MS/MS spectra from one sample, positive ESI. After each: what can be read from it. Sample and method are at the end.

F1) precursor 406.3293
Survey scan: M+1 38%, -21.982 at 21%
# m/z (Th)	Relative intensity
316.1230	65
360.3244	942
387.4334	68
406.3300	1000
Ion formula C23H45NNaO3+; adduct and structure open. Estimated probability 0.92. Eluted at 13.9 min. Energy setting: 25.
Candidates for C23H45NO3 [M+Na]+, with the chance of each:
Serinolamide A, CCCCCCCCCCCCCC=CCCC(=O)N(C)C(CO)COC (0.26)
11-(dodecanoylamino)undecanoic acid, CCCCCCCCCCCC(=O)NCCCCCCCCCCC(=O)O (0.04)
something else (0.70)
Peak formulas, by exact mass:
406.3300 precursor
360.3244 C22H43NNaO+ (CH2O2 lost)

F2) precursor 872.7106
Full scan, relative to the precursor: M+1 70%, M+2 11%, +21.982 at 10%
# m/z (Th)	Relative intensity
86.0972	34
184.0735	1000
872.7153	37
Likely formula C50H98NO8P ([M+H]+, ion C50H99NO8P+). Class: Glycerophospholipids. Estimated probability 1.00. Eluted at 13.7 min. Energy setting: 25.
Peak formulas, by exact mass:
872.7153 precursor
184.0735 C5H15NO4P+

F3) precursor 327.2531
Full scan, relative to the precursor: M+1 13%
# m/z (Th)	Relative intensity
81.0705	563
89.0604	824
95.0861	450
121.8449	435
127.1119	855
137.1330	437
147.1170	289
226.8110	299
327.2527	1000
Best ion formula, uncertain: C19H35O4+. Estimated probability 0.61. Eluted at 13.8 min. Energy setting: 25.
Candidates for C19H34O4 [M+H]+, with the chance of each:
CCCCC(C)CC1(CC)C=C(CC)C(CC(=O)OCC)OO1 (0.11)
Avocadyne 2-acetate, C#CCCCCCCCCCCCC(O)CC(CO)OC(C)=O (0.03)
something else (0.86)
Peak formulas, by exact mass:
327.2527 precursor
147.1170 C11H15+
137.1330 C10H17+
127.1119 C8H15O+
95.0861 C7H11+
81.0705 C6H9+

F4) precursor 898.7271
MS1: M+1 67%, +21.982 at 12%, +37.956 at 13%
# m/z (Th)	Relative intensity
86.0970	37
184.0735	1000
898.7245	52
Likely formula C52H100NO8P ([M+H]+, ion C52H101NO8P+). Class: Glycerophospholipids. Estimated probability 0.99. Eluted at 13.7 min. Energy setting: 25.
Peak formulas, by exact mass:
898.7245 precursor
184.0735 C5H15NO4P+

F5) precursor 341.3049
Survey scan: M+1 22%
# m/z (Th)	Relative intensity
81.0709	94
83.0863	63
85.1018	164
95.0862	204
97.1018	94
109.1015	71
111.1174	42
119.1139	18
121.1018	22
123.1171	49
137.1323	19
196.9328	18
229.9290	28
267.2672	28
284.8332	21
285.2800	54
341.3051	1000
Ion formula C21H41O3+; adduct and structure open. Class: Glycerolipids. Estimated probability 1.00. Eluted at 13.7 min. Energy setting: 25.
Peak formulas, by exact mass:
341.3051 precursor
285.2800 C18H37O2+ (C3H4O lost)
137.1323 C10H17+
123.1171 C9H15+
121.1018 C9H13+
111.1174 C8H15+
109.1015 C8H13+
97.1018 C7H13+
95.0862 C7H11+
85.1018 C6H13+
83.0863 C6H11+
81.0709 C6H9+

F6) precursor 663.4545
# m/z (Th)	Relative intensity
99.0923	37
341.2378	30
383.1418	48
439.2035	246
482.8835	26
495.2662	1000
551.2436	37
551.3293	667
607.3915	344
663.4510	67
[M+H]+ of Tris(2,4-di-tert-butylphenyl)phosphate (C42H63O4P); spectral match. CC(C)(C)c1ccc(OP(=O)(Oc2ccc(C(C)(C)C)cc2C(C)(C)C)Oc2ccc(C(C)(C)C)cc2C(C)(C)C)c(C(C)(C)C)c1. Compound class: Organic acids and derivatives > Organic phosphoric acids and derivatives. Eluted at 13.7 min. Energy setting: 25.
Peak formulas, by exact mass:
663.4510 precursor
551.3293 C34H48O4P+
383.1418 C22H24O4P+

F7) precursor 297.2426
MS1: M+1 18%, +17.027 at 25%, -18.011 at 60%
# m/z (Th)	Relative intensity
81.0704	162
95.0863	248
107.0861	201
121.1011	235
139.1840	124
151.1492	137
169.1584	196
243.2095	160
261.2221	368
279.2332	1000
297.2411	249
Level 3: related to the [M+H-H2O]+ ion of 12-Ketolithocholic acid, CC(CCC(=O)O)C1CCC2C3CCC4CC(O)CCC4(C)C3CC(=O)C12C, with -C6H4 (-76.0313 Da). That gives C18H33O3+. The scaffold is a hypothesis. Eluted at 13.8 min. Energy setting: 25.
Peak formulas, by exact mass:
297.2411 precursor
279.2332 C18H31O2+ (H2O lost)
261.2221 C18H29O+ (2 H2O lost)
151.1492 C11H19+
121.1011 C9H13+
107.0861 C8H11+
95.0863 C7H11+
81.0704 C6H9+

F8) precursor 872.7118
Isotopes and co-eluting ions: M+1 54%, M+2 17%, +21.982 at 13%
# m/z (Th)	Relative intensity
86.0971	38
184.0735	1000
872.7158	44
Likely formula C50H98NO8P ([M+H]+, ion C50H99NO8P+). Class: Glycerophospholipids. Estimated probability 1.00. Eluted at 13.9 min. Energy setting: 25.
Peak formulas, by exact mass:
872.7158 precursor
184.0735 C5H15NO4P+

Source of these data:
Mass spectrometer: Thermo Q Exactive Orbitrap
Method: positive ion mode
Run type: pooled QC
This injection: chromatography: Reversed phase; ACQUITY UPLC CSH C18 (150 x 2.1mm,1.7um); material: Renal cancer cells (RCC4)
Data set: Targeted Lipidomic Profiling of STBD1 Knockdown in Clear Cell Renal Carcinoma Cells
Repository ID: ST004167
